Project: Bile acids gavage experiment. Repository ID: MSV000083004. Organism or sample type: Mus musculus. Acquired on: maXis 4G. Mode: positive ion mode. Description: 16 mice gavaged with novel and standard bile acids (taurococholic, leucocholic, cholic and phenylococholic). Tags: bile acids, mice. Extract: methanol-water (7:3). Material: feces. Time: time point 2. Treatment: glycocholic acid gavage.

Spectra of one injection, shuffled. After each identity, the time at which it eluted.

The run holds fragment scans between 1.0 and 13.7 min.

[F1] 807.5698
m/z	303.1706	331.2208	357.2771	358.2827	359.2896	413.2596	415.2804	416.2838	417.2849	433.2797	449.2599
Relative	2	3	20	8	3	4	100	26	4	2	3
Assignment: Ion formula C48H80NaO8+; adduct and structure open. Estimated probability 1.00. Retention 5.6 min.
Annotated peaks: m/z 415.2804 C24H40NaO4+

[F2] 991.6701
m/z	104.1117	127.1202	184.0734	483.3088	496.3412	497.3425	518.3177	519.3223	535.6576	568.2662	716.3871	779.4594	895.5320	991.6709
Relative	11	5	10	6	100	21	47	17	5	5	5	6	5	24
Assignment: Ion formula C48H101N2O14P2+; adduct and structure open. Estimated probability 0.97. Retention 6.6 min.
Annotated peaks: m/z 184.0734 C5H15NO4P+; m/z 568.2662 C21H48NO12P2+; m/z 779.4594 C34H73N2O13P2+; m/z 991.6709 precursor

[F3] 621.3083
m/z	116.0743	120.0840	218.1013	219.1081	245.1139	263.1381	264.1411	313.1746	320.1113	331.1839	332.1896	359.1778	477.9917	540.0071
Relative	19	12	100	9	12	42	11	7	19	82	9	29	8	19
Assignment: C30H45N4O10+; most likely C30H44N4O10 as [M+H]+. No structure assigned. Estimated probability 0.92. Retention 3.9 min.
Annotated peaks: m/z 219.1081 C7H15N4O4+; m/z 245.1139 C10H17N2O5+; m/z 263.1381 C14H19N2O3+; m/z 331.1839 C10H27N4O8+; m/z 359.1778 C11H27N4O9+

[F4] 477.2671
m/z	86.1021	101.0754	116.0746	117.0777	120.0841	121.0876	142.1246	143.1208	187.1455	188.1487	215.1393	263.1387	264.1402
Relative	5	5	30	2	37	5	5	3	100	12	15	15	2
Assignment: C24H37N4O6+; most likely C24H36N4O6 as [M+H]+. No structure assigned. Likely class: Polypeptides. Estimated probability 0.99. Retention 3.7 min.
Ranked candidates for C24H36N4O6 [M+H]+: CCC(C)C(NC(=O)C(N)C(C)O)C(=O)NC(Cc1ccccc1)C(=O)N1CCCC1C(=O)O (in silico): 0.13; CC(C)CC(NC(=O)C(N)C(C)O)C(=O)NC(Cc1ccccc1)C(=O)N1CCCC1C(=O)O (in silico): 0.08; something else: 0.79
Annotated peaks: m/z 187.1455 C9H19N2O2+; m/z 215.1393 C10H19N2O3+; m/z 263.1387 C14H19N2O3+

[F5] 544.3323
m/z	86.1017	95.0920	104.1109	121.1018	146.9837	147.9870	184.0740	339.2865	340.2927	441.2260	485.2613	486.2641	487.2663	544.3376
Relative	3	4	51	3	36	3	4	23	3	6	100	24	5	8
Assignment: C26H52NNaO7P+; most likely C26H52NO7P as [M+Na]+. No structure assigned. Estimated probability 0.96. Retention 6.7 min.
Annotated peaks: m/z 146.9837 C4H4O4P+; m/z 339.2865 C19H40NaO3+; m/z 485.2613 C23H43NaO7P+ (loss of C3H9N); m/z 544.3376 precursor

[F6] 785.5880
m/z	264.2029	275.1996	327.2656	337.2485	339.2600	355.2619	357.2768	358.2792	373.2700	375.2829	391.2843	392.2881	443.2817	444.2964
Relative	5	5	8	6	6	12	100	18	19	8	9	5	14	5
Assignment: Ion formula C48H81O8+; adduct and structure open. Estimated probability 0.99. Retention 5.7 min.
Annotated peaks: m/z 275.1996 C18H27O2+; m/z 355.2619 C24H35O2+; m/z 357.2768 C24H37O2+; m/z 391.2843 C24H39O4+; m/z 443.2817 C27H39O5+

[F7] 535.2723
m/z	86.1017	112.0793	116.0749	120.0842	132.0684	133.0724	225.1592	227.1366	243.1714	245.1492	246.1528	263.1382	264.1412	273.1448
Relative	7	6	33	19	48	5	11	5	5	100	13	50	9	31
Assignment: Ion formula C26H39N4O8+; adduct and structure open. Likely class: Polypeptides. Estimated probability 0.94. Retention 3.7 min.
Annotated peaks: m/z 132.0684 C8H8N2+•; m/z 225.1592 C12H21N2O2+; m/z 227.1366 C6H19N4O5+; m/z 243.1714 C12H23N2O3+; m/z 245.1492 C11H21N2O4+; m/z 263.1382 C14H19N2O3+; m/z 273.1448 C12H21N2O5+

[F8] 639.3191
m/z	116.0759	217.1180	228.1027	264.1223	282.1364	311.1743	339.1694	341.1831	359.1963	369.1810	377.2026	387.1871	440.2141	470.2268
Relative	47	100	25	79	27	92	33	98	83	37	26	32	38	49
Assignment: C30H47N4O11+; most likely C30H46N4O11 as [M+H]+. No structure assigned. Estimated probability 0.90. Retention 3.4 min.
Ranked candidates for C30H46N4O11 [M+H]+: CC(C)CC(NC(=O)C(Cc1ccccc1)NCC(=O)C(O)C(O)C(O)CO)C(=O)NC(C(=O)N1CCCC1C(=O)O)C(C)O (in silico): 0.15; something else: 0.85
Annotated peaks: m/z 217.1180 C9H17N2O4+; m/z 228.1027 C14H14NO2+; m/z 282.1364 C17H18N2O2+•; m/z 359.1963 C20H27N2O4+; m/z 369.1810 C21H25N2O4+; m/z 377.2026 C15H29N4O7+; m/z 440.2141 C18H34NO11+ (loss of C12H13N3); m/z 470.2268 C22H34N2O9+•

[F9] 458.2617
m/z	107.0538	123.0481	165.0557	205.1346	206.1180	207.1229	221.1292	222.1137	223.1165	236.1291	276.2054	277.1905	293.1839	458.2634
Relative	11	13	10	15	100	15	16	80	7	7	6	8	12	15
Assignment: C25H36N3O5+; most likely C25H35N3O5 as [M+H]+. No structure assigned. Estimated probability 0.96. Retention 3.3 min.
Annotated peaks: m/z 165.0557 C9H9O3+; m/z 205.1346 C12H17N2O+; m/z 206.1180 C12H16NO2+; m/z 221.1292 C12H17N2O2+; m/z 222.1137 C12H16NO3+; m/z 236.1291 C13H18NO3+; m/z 277.1905 C16H25N2O2+ (loss of C9H11NO3); m/z 458.2634 precursor

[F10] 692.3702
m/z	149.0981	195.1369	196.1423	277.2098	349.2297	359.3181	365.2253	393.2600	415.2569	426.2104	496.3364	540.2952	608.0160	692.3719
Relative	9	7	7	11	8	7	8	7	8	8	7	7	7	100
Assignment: C40H47FN7O3+ fits the precursor and fragments; [M+H]+ of C40H46FN7O3. Structure not assigned. Retention 6.6 min.
Annotated peaks: m/z 149.0981 C7H14FO2+; m/z 196.1423 C8H16N6+•; m/z 277.2098 C17H26FN2+; m/z 415.2569 C28H32FN2+; m/z 692.3719 precursor

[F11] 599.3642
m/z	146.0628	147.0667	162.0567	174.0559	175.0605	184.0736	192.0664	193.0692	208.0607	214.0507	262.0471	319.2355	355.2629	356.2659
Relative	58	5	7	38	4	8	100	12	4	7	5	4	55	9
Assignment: C34H51N2O7+; most likely C34H47NO7 as [M+NH4]+. No structure assigned. Likely class: Steroids and steroid derivatives. Estimated probability 0.94. Retention 6.4 min.
Ranked candidates for C34H47NO7 [M+NH4]+: CC(CCC(=O)O)C1CCC2C3C(O)CC4CC(OC(=O)CC5C(=O)Nc6ccccc65)CCC4(C)C3CC(O)C12C (in silico): 0.15; something else: 0.85
Annotated peaks: m/z 174.0559 C10H8NO2+; m/z 192.0664 C10H10NO3+; m/z 214.0507 C12H8NO3+; m/z 355.2629 C24H35O2+

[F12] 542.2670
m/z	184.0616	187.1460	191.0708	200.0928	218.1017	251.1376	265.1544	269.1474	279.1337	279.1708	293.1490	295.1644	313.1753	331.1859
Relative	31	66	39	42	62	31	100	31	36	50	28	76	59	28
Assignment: C25H40N3O10+; most likely C25H39N3O10 as [M+H]+. No structure assigned. Estimated probability 0.95. Retention 3.4 min.
Ranked candidates for C25H39N3O10 [M+H]+: CC(C)CC(NC(=O)C(NCC(=O)C(O)C(O)C(O)CO)C(C)O)C(=O)NC(Cc1ccccc1)C(=O)O (in silico): 0.18; CCC(C)C(NC(=O)C(NCC(=O)C(O)C(O)C(O)CO)C(C)O)C(=O)NC(Cc1ccccc1)C(=O)O (in silico): 0.03; something else: 0.79
Annotated peaks: m/z 184.0616 C8H10NO4+; m/z 191.0708 C11H11O3+; m/z 200.0928 C9H14NO4+; m/z 218.1017 C9H16NO5+; m/z 251.1376 C13H19N2O3+; m/z 265.1544 C14H21N2O3+; m/z 279.1337 C14H19N2O4+; m/z 279.1708 C15H23N2O3+; m/z 293.1490 C15H21N2O4+; m/z 295.1644 C15H23N2O4+; m/z 313.1753 C15H25N2O5+; m/z 331.1859 C15H27N2O6+

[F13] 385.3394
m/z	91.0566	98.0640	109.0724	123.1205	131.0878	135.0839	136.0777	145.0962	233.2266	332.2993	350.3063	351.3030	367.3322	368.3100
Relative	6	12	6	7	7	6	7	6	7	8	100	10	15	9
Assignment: Ion formula C22H45N2O3+; adduct and structure open. Estimated probability 0.90. Retention 5.4 min.
Annotated peaks: m/z 145.0962 C6H13N2O2+; m/z 350.3063 C22H40NO2+ (loss of H2O + NH3); m/z 351.3030 C21H39N2O2+ (loss of CH6O); m/z 367.3322 C22H43N2O2+ (loss of H2O)

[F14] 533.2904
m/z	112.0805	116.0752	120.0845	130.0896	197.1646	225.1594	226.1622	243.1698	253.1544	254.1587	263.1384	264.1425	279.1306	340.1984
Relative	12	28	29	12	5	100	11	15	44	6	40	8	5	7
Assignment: C27H41N4O7+; most likely C27H40N4O7 as [M+H]+. No structure assigned. Estimated probability 0.91. Retention 3.6 min.
Annotated peaks: m/z 197.1646 C11H21N2O+; m/z 225.1594 C12H21N2O2+; m/z 243.1698 C12H23N2O3+; m/z 253.1544 C13H21N2O3+; m/z 263.1384 C14H19N2O3+; m/z 279.1306 C9H19N4O6+

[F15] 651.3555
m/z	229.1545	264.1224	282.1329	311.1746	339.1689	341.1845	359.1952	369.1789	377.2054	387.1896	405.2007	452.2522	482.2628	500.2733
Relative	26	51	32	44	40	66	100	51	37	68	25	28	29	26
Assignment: C32H51N4O10+; most likely C32H50N4O10 as [M+H]+. No structure assigned. Estimated probability 0.94. Retention 4.0 min.
Ranked candidates for C32H50N4O10 [M+H]+: CC(C)CC(NC(=O)C(Cc1ccccc1)NCC(=O)C(O)C(O)C(O)CO)C(=O)NC(CC(C)C)C(=O)N1CCCC1C(=O)O (in silico): 0.18; something else: 0.82
Annotated peaks: m/z 229.1545 C11H21N2O3+; m/z 264.1224 C14H18NO4+; m/z 282.1329 C14H20NO5+; m/z 311.1746 C19H23N2O2+

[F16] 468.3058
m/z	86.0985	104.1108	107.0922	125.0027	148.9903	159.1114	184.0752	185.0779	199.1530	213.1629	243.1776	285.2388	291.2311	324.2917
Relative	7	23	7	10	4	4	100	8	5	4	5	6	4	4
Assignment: Ion formula C22H47NO7P+; adduct and structure open. Estimated probability 1.00. Retention 6.0 min.
Annotated peaks: m/z 184.0752 C12H10NO+; m/z 324.2917 C20H38NO2+ (loss of C2H9O5P)

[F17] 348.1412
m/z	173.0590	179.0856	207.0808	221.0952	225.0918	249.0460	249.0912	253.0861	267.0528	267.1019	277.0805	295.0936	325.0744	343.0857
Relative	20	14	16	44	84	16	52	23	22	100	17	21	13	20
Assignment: C18H22NO6+; most likely C18H18O6 as [M+NH4]+. No structure assigned. Estimated probability 0.97. Retention 4.1 min.
Annotated peaks: m/z 173.0590 C11H9O2+ (loss of C7H13NO4); m/z 179.0856 C14H11+ (loss of C4H11NO6); m/z 207.0808 C15H11O+ (loss of C3H11NO5); m/z 221.0952 C16H13O+ (loss of C2H9NO5); m/z 225.0918 C15H13O2+ (loss of C3H9NO4); m/z 249.0912 C17H13O2+ (loss of CH9NO4); m/z 253.0861 C16H13O3+ (loss of C2H9NO3); m/z 267.1019 C17H15O3+ (loss of CH7NO3)

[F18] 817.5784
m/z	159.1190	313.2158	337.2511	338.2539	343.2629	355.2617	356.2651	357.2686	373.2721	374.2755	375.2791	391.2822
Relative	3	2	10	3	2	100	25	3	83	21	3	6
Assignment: Ion formula C48H81O10+; adduct and structure open. Estimated probability 1.00. Retention 5.0 min.
Annotated peaks: m/z 337.2511 C24H33O+; m/z 355.2617 C24H35O2+; m/z 373.2721 C24H37O3+; m/z 391.2822 C24H39O4+

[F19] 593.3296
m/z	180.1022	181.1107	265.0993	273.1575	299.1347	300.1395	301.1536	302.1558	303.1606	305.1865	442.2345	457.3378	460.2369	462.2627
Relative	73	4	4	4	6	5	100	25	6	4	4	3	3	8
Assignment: C33H45N4O6+; most likely C33H44N4O6 as [M+H]+. No structure assigned. Estimated probability 0.95. Retention 7.1 min.
Ranked candidates for C33H44N4O6 [M+H]+: Urobilinogen, CCC1=C(C)C(Cc2[nH]c(Cc3[nH]c(CC4NC(=O)C(C)=C4CC)c(C)c3CCC(=O)O)c(CCC(=O)O)c2C)NC1=O: 0.45; something else: 0.55
Annotated peaks: m/z 180.1022 C10H14NO2+; m/z 299.1347 C12H19N4O5+; m/z 300.1395 C21H18NO+; m/z 301.1536 C17H21N2O3+; m/z 305.1865 C17H25N2O3+

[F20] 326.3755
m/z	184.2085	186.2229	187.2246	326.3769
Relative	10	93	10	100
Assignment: [M]+ of C22H48N: Didecyl-dimethylammonium, CCCCCCCCCC[N+](C)(C)CCCCCCCCCC, or an isomer much like it. Estimated probability 0.96. Retention 8.2 min.
Ranked candidates for C22H48N [M]+: Didecyl-dimethylammonium, CCCCCCCCCC[N+](C)(C)CCCCCCCCCC: 0.96; something else: 0.04
Annotated peaks: m/z 186.2229 C12H28N+ (loss of C10H20); m/z 326.3769 precursor

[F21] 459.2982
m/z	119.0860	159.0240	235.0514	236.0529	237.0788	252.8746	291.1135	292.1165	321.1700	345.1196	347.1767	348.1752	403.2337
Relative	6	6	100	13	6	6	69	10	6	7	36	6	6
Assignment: C28H44O3P+; most likely C28H43O3P as [M+H]+. No structure assigned. Likely class: Benzene and substituted derivatives. Estimated probability 0.90. Retention 9.7 min.
Ranked candidates for C28H43O3P [M+H]+: bis(2,4-ditert-butylphenyl) hydrogen phosphite, CC(C)(C)c1ccc(OP(O)Oc2ccc(C(C)(C)C)cc2C(C)(C)C)c(C(C)(C)C)c1: 0.49; bis(3,5-ditert-butylphenyl) hydrogen phosphite, CC(C)(C)c1cc(OP(O)Oc2cc(C(C)(C)C)cc(C(C)(C)C)c2)cc(C(C)(C)C)c1: 0.03; bis(3,4-ditert-butylphenyl) hydrogen phosphite, CC(C)(C)c1ccc(OP(O)Oc2ccc(C(C)(C)C)c(C(C)(C)C)c2)cc1C(C)(C)C: 0.03; something else: 0.45
Annotated peaks: m/z 119.0860 C9H11+; m/z 235.0514 C12H12O3P+; m/z 291.1135 C16H20O3P+ (loss of C12H24); m/z 347.1767 C20H28O3P+ (loss of C8H16)

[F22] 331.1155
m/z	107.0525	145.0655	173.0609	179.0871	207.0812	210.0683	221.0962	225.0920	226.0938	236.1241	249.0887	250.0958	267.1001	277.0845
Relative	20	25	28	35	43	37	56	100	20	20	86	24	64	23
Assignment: C18H19O6+; most likely C18H18O6 as [M+H]+. No structure assigned. Estimated probability 0.96. Retention 4.1 min.
Annotated peaks: m/z 145.0655 C10H9O+ (loss of C8H10O5); m/z 173.0609 C11H9O2+ (loss of C7H10O4); m/z 179.0871 C14H11+ (loss of C4H8O6); m/z 207.0812 C15H11O+ (loss of C3H8O5); m/z 210.0683 C14H10O2+•; m/z 221.0962 C16H13O+ (loss of C2H6O5); m/z 225.0920 C15H13O2+ (loss of C3H6O4); m/z 267.1001 C17H15O3+ (loss of CH2O2 + H2O); m/z 277.0845 C18H13O3+ (loss of 3 H2O)
